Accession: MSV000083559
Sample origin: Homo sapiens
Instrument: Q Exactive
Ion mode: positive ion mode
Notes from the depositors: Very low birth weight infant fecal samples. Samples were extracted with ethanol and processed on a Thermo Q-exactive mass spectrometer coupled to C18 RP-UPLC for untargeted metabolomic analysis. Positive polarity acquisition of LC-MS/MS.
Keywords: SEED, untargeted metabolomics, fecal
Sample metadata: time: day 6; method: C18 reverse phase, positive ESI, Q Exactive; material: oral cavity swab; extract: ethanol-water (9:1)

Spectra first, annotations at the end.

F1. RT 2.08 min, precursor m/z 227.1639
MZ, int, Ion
71.049, 0.359, C4H7O+
85.065, 0.164, C5H9O+
93.070, 0.165, C7H9+
98.060, 0.304, 
99.044, 0.267, C5H7O2+
99.080, 0.295, C6H11O+
109.101, 0.351, C8H13+
116.071, 0.540, 
121.101, 0.169, C9H13+
123.080, 1.000, 
127.112, 0.229, C8H15O+
133.101, 0.361, C10H13+ (C3H10O3 lost)
151.112, 0.593, C10H15O+ (C3H8O2 lost)
155.070, 0.217, C8H11O3+ (C5H12 lost)
173.132, 0.227, C13H17+ (3 H2O lost)
181.049, 0.217, 
191.143, 0.265, C13H19O+ (2 H2O lost)
209.154, 0.533, C13H21O2+ (H2O lost)
F2. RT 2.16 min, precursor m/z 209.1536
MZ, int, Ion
69.034, 0.143, C4H5O+
71.049, 0.361, C4H7O+
93.070, 0.186, C7H9+
95.085, 0.138, C7H11+
99.044, 0.333, C5H7O2+
99.080, 0.216, C6H11O+
107.085, 0.202, C8H11+
109.101, 0.405, C8H13+
121.101, 0.183, C9H13+ (C4H8O2 lost)
123.080, 0.841, 
133.101, 0.302, C10H13+ (C3H8O2 lost)
135.080, 0.123, C9H11O+ (C4H10O lost)
149.132, 0.210, C11H17+ (C2H4O2 lost)
151.112, 1.000, C10H15O+ (C3H6O lost)
167.143, 0.138, C11H19O+ (C2H2O lost)
173.132, 0.191, C13H17+ (2 H2O lost)
191.143, 0.235, C13H19O+ (H2O lost)
209.153, 0.460, C13H21O2+ precursor
F3. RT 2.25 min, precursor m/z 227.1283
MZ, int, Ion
71.049, 0.265, C4H7O+
93.070, 0.146, C7H9+
97.101, 0.250, C7H13+
99.044, 0.238, C5H7O2+
99.080, 0.173, C6H11O+
107.085, 0.220, C8H11+
109.101, 1.000, C8H13+
123.080, 0.451, 
125.096, 0.679, C8H13O+
127.112, 0.396, C8H15O+
133.101, 0.253, C10H13+ (C2H6O4 lost)
149.132, 0.167, C11H17+ (CH2O4 lost)
151.112, 0.556, C10H15O+ (C2H4O3 lost)
173.132, 0.197, 
189.112, 0.174, C9H17O4+ (C3H2 lost)
191.143, 0.234, 
209.154, 0.523, 
227.128, 0.767, C12H19O4+ precursor

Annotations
F1 (227.1639): C13H23O3+; most likely C13H22O3 as [M+H]+. No structure assigned.
F2 (209.1536): The ion is C13H21O2+.
F3 (227.1283): The ion is C12H19O4+. May be an in-source fragment.
